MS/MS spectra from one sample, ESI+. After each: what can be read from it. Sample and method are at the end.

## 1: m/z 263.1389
strong (>30%): 70.0659 [C4H8N+ loss of C10H11NO3] 263.1404 [C14H19N2O3+ precursor]
medium (5-30%): 116.0711 [C5H10NO2+ loss of C9H9NO] 120.0814 [C8H10N+ loss of C6H9NO3] 245.1295 [C14H17N2O2+ loss of H2O]
weak (<5%): 175.1239 [C11H15N2+ loss of C3H4O3] 246.1131 [C14H16NO3+ loss of NH3]
Which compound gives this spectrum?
The ion is C14H19N2O3+. Estimated probability 1.00. RT 9.0 min.

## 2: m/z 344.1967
strong (>30%): 72.0816 [C4H10N+] 86.0972 [C5H12N+] 158.0970 [C11H12N+ loss of C8H14N2O3] 185.1654 [C10H21N2O+ loss of C9H5NO2] 215.1186 [C13H15N2O+ loss of C6H11NO2] 317.0592 344.2006 [C19H26N3O3+ precursor]
medium (5-30%): 141.1028 [C7H13N2O+] 170.0970 [C12H12N+ loss of C7H14N2O3] 232.0977 [C13H14NO3+ loss of C6H12N2]
Best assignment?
Formula only (level 4): C19H25N3O3, [M+H]+. RT 8.8 min.

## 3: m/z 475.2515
strong (>30%): 362.1693 [C16H25N3NaO5+ loss of C6H11NO] 475.2572 [C22H36N4NaO6+ precursor]
medium (5-30%): 70.0658 [C4H8N+] 72.0816 [C4H10N+] 86.0971 [C5H12N+] 246.1227 [C11H17N3NaO2+] 249.0862 [C10H14N2NaO4+] 316.1659 378.2014 [C17H29N3NaO5+ loss of C5H7NO] 457.2007
Identity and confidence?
C22H36N4NaO6+; most likely C22H36N4O6 as [M+Na]+. No structure assigned. Estimated probability 0.98. RT 9.1 min.

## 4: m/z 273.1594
strong (>30%): 163.0758 [C10H11O2+ loss of C6H10N2] 273.1603 [C16H21N2O2+ precursor]
medium (5-30%): 72.0816 [C4H10N+] 86.0972 [C5H12N+ loss of C11H9NO2] 114.0919 [C6H12NO+ loss of C10H9NO] 132.1024 [C6H14NO2+ loss of C10H7N] 135.0444 [C8H7O2+ loss of C8H14N2] 142.0868 [C7H12NO2+ loss of C9H9N] 196.1128 [C14H14N+ loss of C2H7NO2] 256.1336 [C16H18NO2+ loss of NH3]
Which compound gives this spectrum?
C16H21N2O2+; most likely C16H20N2O2 as [M+H]+. No structure assigned. Estimated probability 0.91. RT 9.0 min.

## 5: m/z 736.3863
strong (>30%): 70.0659 [C4H8N+] 187.0719 [C7H11N2O4+] 395.1579
medium (5-30%): 86.0970 [C5H12N+] 116.0708 [C5H10NO2+] 209.0926 [C10H13N2O3+] 300.1551 367.1631 [C16H23N4O6+] 480.2456 [C21H38NO11+] 508.2364
Annotation?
C34H54N7O11+; most likely C34H53N7O11 as [M+H]+. No structure assigned. Estimated probability 0.98. RT 8.8 min.

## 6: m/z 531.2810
strong (>30%): 70.0659 [C4H8N+] 86.0972 [C5H12N+] 144.1025 [C7H14NO2+] 263.1399 [C14H19N2O3+] 275.1406 [C15H19N2O3+]
medium (5-30%): 126.0555 [C6H8NO2+] 178.0867 [C10H12NO2+] 227.1033 [C10H15N2O4+] 303.1355 [C16H19N2O4+] 360.1926 [C19H26N3O4+ loss of C8H13NO3]
What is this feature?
C27H39N4O7+; most likely C27H38N4O7 as [M+H]+. No structure assigned. Estimated probability 0.99. RT 8.9 min.

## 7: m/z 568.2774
strong (>30%): 70.0659 [C4H8N+] 120.0814 [C8H10N+] 213.1241 [C10H17N2O3+]
medium (5-30%): 86.0972 [C5H12N+] 116.0710 [C5H10NO2+] 209.0934 [C10H13N2O3+] 217.1345 [C13H17N2O+] 245.1297 [C14H17N2O2+] 280.1459 [C17H18N3O+]
weak (<5%): 72.0816 [C4H10N+]
Annotation?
The ion is C29H38N5O7+. Estimated probability 0.98. RT 8.9 min.

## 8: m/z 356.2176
strong (>30%): 86.0972 [C5H12N+] 116.0712 [C5H10NO2+] 132.1025 [C6H14NO2+] 197.1290 [C10H17N2O2+ loss of C7H13NO3]
medium (5-30%): 70.0660 [C4H8N+] 72.0816 [C4H10N+] 126.0555 [C6H8NO2+] 129.0664 [C5H9N2O2+] 144.1024 [C7H14NO2+] 243.1709 [C12H23N2O3+ loss of C5H7NO2]
Identity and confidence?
The ion is C17H30N3O5+. Estimated probability 1.00. RT 9.0 min.

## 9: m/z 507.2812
strong (>30%): 70.0660 [C4H8N+] 86.0973 [C5H12N+] 154.0868 [C8H12NO2+] 213.1238 [C10H17N2O3+] 251.1392 [C13H19N2O3+]
medium (5-30%): 72.0815 [C4H10N+] 116.0714 [C5H10NO2+] 267.1697 279.1343 [C14H19N2O4+] 410.1700
Which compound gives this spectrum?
C25H39N4O7+; most likely C25H38N4O7 as [M+H]+. No structure assigned. Estimated probability 0.92. RT 9.0 min.

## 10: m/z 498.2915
strong (>30%): 70.0661 [C4H8N+] 72.0817 [C4H10N+] 86.0972 [C5H12N+]
medium (5-30%): 81.0339 [C5H5O+] 116.0709 [C5H10NO2+] 120.0815 [C8H10N+] 157.0982 [C7H13N2O2+] 177.0548 [C10H9O3+] 197.1288 [C10H17N2O2+] 213.1241 [C10H17N2O3+]
What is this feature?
The ion is C23H40N5O7+. This ion alone may not settle the call. Estimated probability 0.94. RT 9.0 min.

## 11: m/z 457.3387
strong (>30%): 86.0973 [C5H12N+] 185.1654 [C10H21N2O+] 213.1605 [C11H21N2O2+]
medium (5-30%): 70.0660 [C4H8N+] 72.0817 [C4H10N+] 120.0812 [C8H10N+] 199.1805 [C11H23N2O+] 214.0866 [C13H12NO2+] 245.1864 [C12H25N2O3+] 314.1878
Annotation?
C23H45N4O5+; most likely C23H44N4O5 as [M+H]+. No structure assigned. Estimated probability 0.96. RT 9.1 min.

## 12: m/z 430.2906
strong (>30%): 158.1181 [C8H16NO2+]
medium (5-30%): 70.0658 [C4H8N+] 86.0972 [C5H12N+] 271.2026 [C14H27N2O3+ loss of C7H13NO3] 313.1304
What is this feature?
C21H40N3O6+; most likely C21H39N3O6 as [M+H]+. No structure assigned. Class: Carboxylic acids and derivatives. Estimated probability 0.93. RT 8.8 min.

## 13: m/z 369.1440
strong (>30%): 81.0343 [C5H5O+] 86.0972 [C5H12N+] 120.0814 [C8H10N+] 148.0760 [C9H10NO+] 194.0816 [C10H12NO3+ loss of C10H9NO2] 207.0655 [C11H11O4+ loss of C9H10N2O] 305.1500 323.1392 351.1339 369.1426 [C20H21N2O5+ precursor]
Which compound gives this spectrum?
Ion C20H21N2O5+; neutral C20H20N2O5, RDBE 12; structure open. RT 9.0 min.

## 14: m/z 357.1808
strong (>30%): 86.0972 [C5H12N+] 357.1817 [C20H25N2O4+ precursor]
medium (5-30%): 87.1004 96.0451 [C5H6NO+] 105.0706 [C8H9+] 130.0867 [C6H12NO2+] 132.1024 [C6H14NO2+] 197.1288 [C10H17N2O2+ loss of C10H8O2] 198.1320 216.1394 [C14H18NO+ loss of C6H7NO3]
What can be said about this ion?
Formula only (level 4): ion C20H25N2O4+; adduct uncertain. RT 9.1 min.

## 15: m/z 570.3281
strong (>30%): 70.0660 [C4H8N+] 263.1397 [C14H19N2O3+] 360.1925 [C19H26N3O4+]
medium (5-30%): 72.0816 [C4H10N+] 86.0973 [C5H12N+] 120.0814 [C8H10N+] 126.0554 [C6H8NO2+] 183.1499 [C10H19N2O+] 211.1446 [C11H19N2O2+] 213.1237 [C10H17N2O3+]
Best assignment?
C30H44N5O6+; most likely C30H43N5O6 as [M+H]+. No structure assigned. Class: Polypeptides. Estimated probability 0.99. RT 8.9 min.

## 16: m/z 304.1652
strong (>30%): 70.0659 [C4H8N+] 112.0762 [C6H10NO+ loss of C10H12N2O2] 140.0711 [C7H10NO2+ loss of C9H12N2O]
medium (5-30%): 179.0903 258.1336 276.1714 [C15H22N3O2+ loss of CO]
weak (<5%): 178.0869 [C10H12NO2+ loss of C6H10N2O] 209.1290 [C11H17N2O2+ loss of C5H5NO]
Annotation?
Ion formula probably C16H22N3O3+. Estimated probability 0.65. RT 9.1 min.
Chance of each structure for C16H21N3O3 [M+H]+: 0.17 CC(=O)N1CCCC1C(=O)NC(Cc1ccccc1)C(N)=O; 0.83 other

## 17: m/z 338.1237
strong (>30%): 70.0660 [C4H8N+] 86.0971 [C5H12N+] 177.0556 [C10H9O3+ loss of C6H11NO4] 275.0924 [C15H15O5+ loss of CH5NO2] 292.1187 [C15H18NO5+ loss of CH2O2] 315.1225
medium (5-30%): 109.0288 [C6H5O2+] 121.0290 [C7H5O2+] 320.0944 321.1250
What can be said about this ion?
Ion formula probably C16H20NO7+. Estimated probability 0.84. RT 8.8 min.

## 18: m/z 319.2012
strong (>30%): 126.1283 [C8H16N+ loss of C10H11NO3]
medium (5-30%): 128.1075 [C7H14NO+ loss of C11H13NO2] 291.1129 319.2045 [C18H27N2O3+ precursor]
weak (<5%): 70.0659 [C4H8N+] 86.0973 [C5H12N+]
Best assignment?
C18H27N2O3+; most likely C18H26N2O3 as [M+H]+. No structure assigned. Estimated probability 0.92. RT 8.8 min.

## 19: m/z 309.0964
strong (>30%): 96.0451 177.0552 [C10H9O3+ loss of C5H8O4]
medium (5-30%): 72.0816 86.0972 118.0868 130.0867 132.1023 145.0291 [C9H5O2+ loss of C6H12O5] 249.0763 [C13H13O5+ loss of C2H4O2] 263.1409
Which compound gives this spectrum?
The ion is C15H17O7+. Estimated probability 0.95. RT 8.9 min.

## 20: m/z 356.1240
strong (>30%): 199.0872 [C12H11N2O+ loss of C6H7NO4] 227.0822 [C13H11N2O2+ loss of C5H7NO3]
medium (5-30%): 70.0659 [C4H8N+] 86.0972 209.0716 [C13H9N2O+ loss of C5H9NO4] 310.1178 356.1227 [C18H18N3O5+ precursor]
weak (<5%): 126.0556 [C6H8NO2+] 137.0600 [C8H9O2+] 211.1451
What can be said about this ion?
Ion C18H18N3O5+; neutral C18H17N3O5, RDBE 12; structure open. RT 8.8 min.

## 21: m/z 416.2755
strong (>30%): 144.1024 [C7H14NO2+]
medium (5-30%): 70.0660 [C4H8N+] 86.0972 [C5H12N+] 257.1866 [C13H25N2O3+ loss of C7H13NO3]
weak (<5%): 230.1396 [C11H20NO4+ loss of C9H18N2O2]
Best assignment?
C20H38N3O6+; most likely C20H37N3O6 as [M+H]+. No structure assigned. Estimated probability 0.91. RT 8.9 min.

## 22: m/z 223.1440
strong (>30%): 137.1077 [C8H13N2+ loss of C4H6O2] 223.1446 [C12H19N2O2+ precursor]
medium (5-30%): 136.0999 [C8H12N2+•] 205.1342 [C12H17N2O+ loss of H2O]
weak (<5%): 178.0866 [C10H12NO2+ loss of C2H7N]
Best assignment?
The ion is C12H19N2O2+. Estimated probability 1.00. RT 8.9 min.

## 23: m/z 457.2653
strong (>30%): 70.0660 [C4H8N+] 72.0816 [C4H10N+] 86.0972 [C5H12N+]
medium (5-30%): 116.0713 [C5H10NO2+] 140.0710 [C7H10NO2+] 156.1026 [C8H14NO2+] 225.1234 [C11H17N2O3+] 233.1290 [C13H17N2O2+] 243.1352 [C11H19N2O4+] 282.1246
Annotation?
C21H37N4O7+; most likely C21H36N4O7 as [M+H]+. No structure assigned. Class: Carboxylic acids and derivatives. Estimated probability 0.92. RT 8.9 min.

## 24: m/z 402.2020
strong (>30%): 70.0660 [C4H8N+] 72.0817 [C4H10N+] 86.0972 [C5H12N+] 303.1110 [C16H17NO5+•] 342.1589 [C19H22N2O4+•] 384.1049 385.1780 [C21H25N2O5+ loss of NH3] 402.2028 [C21H28N3O5+ precursor]
medium (5-30%): 112.0764 [C6H10NO+] 343.1661 [C19H23N2O4+ loss of C2H5NO]
What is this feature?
Ion formula probably C21H28N3O5+. Estimated probability 0.72. RT 9.0 min.

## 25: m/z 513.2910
strong (>30%): 70.0660 [C4H8N+] 86.0972 [C5H12N+] 245.1141 [C10H17N2O5+]
medium (5-30%): 72.0815 [C4H10N+] 116.0710 [C5H10NO2+] 120.0811 [C8H10N+] 144.1024 [C7H14NO2+] 227.1030 [C10H15N2O4+] 243.1351 [C11H19N2O4+] 366.1651
Best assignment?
C24H41N4O8+; most likely C24H40N4O8 as [M+H]+. No structure assigned. Estimated probability 0.96. RT 9.1 min.

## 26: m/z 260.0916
strong (>30%): 86.0972 214.0873 [C13H12NO2+ loss of CH2O2] 260.0926 [C14H14NO4+ precursor]
medium (5-30%): 70.0659 [C4H8N+ loss of C10H6O4] 109.0291 [C6H5O2+ loss of C8H9NO2] 120.0815 [C8H10N+ loss of C6H4O4] 136.0760 [C8H10NO+ loss of C6H4O3] 137.0603 [C8H9O2+ loss of C6H5NO2] 232.0969 242.0802
What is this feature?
The ion is C14H14NO4+. Estimated probability 0.98. RT 9.1 min.

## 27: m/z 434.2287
strong (>30%): 70.0660 [C4H8N+] 86.0973 [C5H12N+] 178.0869 [C10H12NO2+] 229.1558 [C11H21N2O3+] 434.2284 [C22H32N3O6+ precursor]
medium (5-30%): 72.0814 [C4H10N+] 98.0607 [C5H8NO+] 116.0712 [C5H10NO2+] 140.0708 [C7H10NO2+] 190.0540
Best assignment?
C22H32N3O6+; most likely C22H31N3O6 as [M+H]+. No structure assigned. Estimated probability 0.96. RT 8.9 min.

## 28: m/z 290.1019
strong (>30%): 124.0399 [C6H6NO2+ loss of C9H10O3] 161.0602 [C10H9O2+ loss of C5H7NO3] 190.0874 [C11H12NO2+ loss of C4H4O3] 244.0968 272.0920 [C15H14NO4+ loss of H2O] 290.1024 [C15H16NO5+ precursor]
medium (5-30%): 98.0606 [C5H8NO+ loss of C10H8O4] 126.0557 [C6H8NO2+ loss of C9H8O3] 242.0813 249.0762 [C13H13O5+ loss of C2H3N]
Annotation?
The ion is C15H16NO5+. Estimated probability 1.00. RT 9.1 min.

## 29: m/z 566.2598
strong (>30%): 310.1197 [C17H16N3O3+] 338.1143 [C18H16N3O4+]
medium (5-30%): 70.0660 [C4H8N+] 86.0972 [C5H12N+] 209.0718 [C13H9N2O+] 227.0823 [C13H11N2O2+] 451.1997 [C24H27N4O5+ loss of C5H9NO2] 566.2571 [C29H36N5O7+ precursor]
What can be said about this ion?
C29H36N5O7+; most likely C29H35N5O7 as [M+H]+. No structure assigned. Class: Carboxylic acids and derivatives. Estimated probability 0.98. RT 8.8 min.
Chance of each structure for C29H35N5O7 [M+H]+: 0.07 Cc1nc(C(=O)NC(CCC(=O)O)C(=O)NC(CC(C)C)C(=O)N2CCCC2C(=O)O)cc2c1[nH]c1ccccc12 (in silico); 0.07 CCC(C)C(NC(=O)C(CCC(=O)O)NC(=O)c1cc2c([nH]c3ccccc32)c(C)n1)C(=O)N1CCCC1C(=O)O (in silico); 0.86 other

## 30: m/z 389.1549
strong (>30%): 70.0659 [C4H8N+] 84.0451 [C4H6NO+] 86.0971 [C5H12N+] 102.0556 [C4H8NO2+] 130.0507 [C5H8NO3+] 148.0608 [C5H10NO4+] 241.0591 [C10H11NO6+•] 241.0845 307.0713 325.0789
Identity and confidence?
C16H25N2O9+; most likely C16H24N2O9 as [M+H]+. No structure assigned. Estimated probability 0.98. RT 8.9 min.

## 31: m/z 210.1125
strong (>30%): 210.1129 [C11H16NO3+ precursor]
medium (5-30%): 70.0659 [C4H8N+ loss of C7H8O3] 86.0972 [C5H12N+ loss of C6H4O3] 98.0607 [C5H8NO+ loss of C6H8O2] 122.0606 [C7H8NO+ loss of C4H8O2] 125.0238 [C6H5O3+ loss of C5H11N] 164.1075 [C10H14NO+ loss of CH2O2] 182.1182 [C10H16NO2+ loss of CO] 183.1498 192.1024 [C11H14NO2+ loss of H2O]
Which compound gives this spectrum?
The ion is C11H16NO3+. Estimated probability 0.98. RT 8.9 min.

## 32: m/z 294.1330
strong (>30%): 206.1181 [C12H16NO2+ loss of C3H4O3] 234.1133 [C13H16NO3+ loss of C2H4O2]
medium (5-30%): 86.0968 [C5H12N+] 154.0862 [C8H12NO2+ loss of C7H8O3] 182.0792 191.0703 [C11H11O3+ loss of C4H9NO2] 216.1034 [C13H14NO2+ loss of C2H6O3] 248.0939 248.1271 276.1219
Identity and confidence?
The ion is C15H20NO5+. Estimated probability 0.99. RT 8.9 min.

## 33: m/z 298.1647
strong (>30%): 166.1231 [C10H16NO+ loss of C5H8O4] 262.1443 [C15H20NO3+ loss of 2 H2O]
medium (5-30%): 86.0972 [C5H12N+] 148.0962 154.1235 [C9H16NO+ loss of C6H8O4] 250.1450 [C14H20NO3+ loss of CH4O2] 251.1396 252.1241 [C13H18NO4+ loss of C2H6O] 280.1185 280.1553 [C15H22NO4+ loss of H2O]
Identity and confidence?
C15H24NO5+; most likely C15H23NO5 as [M+H]+. No structure assigned. Estimated probability 0.85. RT 8.9 min.

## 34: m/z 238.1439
strong (>30%): 120.0812 [C8H10N+ loss of C5H10O3] 192.1022 [C11H14NO2+ loss of C2H6O]
medium (5-30%): 166.0867 [C9H12NO2+ loss of C4H8O]
What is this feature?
C13H20NO3+; most likely C13H19NO3 as [M+H]+. No structure assigned. Estimated probability 0.99. RT 8.8 min.

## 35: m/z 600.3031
strong (>30%): 70.0659 [C4H8N+] 233.1293 [C13H17N2O2+]
medium (5-30%): 86.0971 [C5H12N+] 116.0712 [C5H10NO2+] 213.1243 [C10H17N2O3+] 239.1396 [C12H19N2O3+] 261.1240 [C14H17N2O3+] 279.1329 322.1772 [C16H24N3O4+]
weak (<5%): 120.0811 [C8H10N+]
Which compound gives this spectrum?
The ion is C30H42N5O8+. Estimated probability 0.98. RT 8.9 min.

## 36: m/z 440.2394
strong (>30%): 168.0661 [C8H10NO3+] 281.1505 [C14H21N2O4+ loss of C7H13NO3]
medium (5-30%): 70.0660 [C4H8N+] 86.0972 [C5H12N+] 120.0814 [C8H10N+] 166.0874 [C9H12NO2+] 177.0552 [C10H9O3+] 196.0610 [C9H10NO4+] 309.1428 375.6615
Identity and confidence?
The ion is C21H34N3O7+. This ion alone may not settle the call. Estimated probability 0.92. RT 8.9 min.

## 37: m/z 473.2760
strong (>30%): 70.0660 [C4H8N+] 217.1344 [C13H17N2O+] 229.1556 [C11H21N2O3+]
medium (5-30%): 86.0972 [C5H12N+] 116.0711 [C5H10NO2+] 120.0811 [C8H10N+] 183.1498 [C10H19N2O+] 211.1452 [C11H19N2O2+] 245.1294 [C14H17N2O2+] 263.1397 [C14H19N2O3+]
Best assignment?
C25H37N4O5+; most likely C25H36N4O5 as [M+H]+. No structure assigned. Estimated probability 0.93. RT 8.9 min.
Chance of each structure for C25H36N4O5 [M+H]+: 0.16 CCC(C)C(NC(=O)C1CCCN1C(=O)C(Cc1ccccc1)NC(=O)C1CCCN1)C(=O)O (in silico); 0.05 CC(C)CC(NC(=O)C1CCCN1C(=O)C(Cc1ccccc1)NC(=O)C1CCCN1)C(=O)O (in silico); 0.79 other

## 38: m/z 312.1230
strong (>30%): 154.0867 [C8H12NO2+ loss of C10H6O2]
medium (5-30%): 86.0972 267.1710 312.1229 [C18H18NO4+ precursor]
Annotation?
Ion formula probably C18H18NO4+. This ion alone may not settle the call. Estimated probability 0.67. RT 8.9 min.

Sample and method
Source given for the study: cereal vinegar sediment (food)
Acquired on: Q Exactive HF-X
Method: positive mode, HSS T3, Q Exactive HF-X
Material: cereal vinegar sediment
Extract: 80% methanol
Dataset: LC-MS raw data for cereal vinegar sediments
Keywords: cereal vinegar sediment, LC-MS
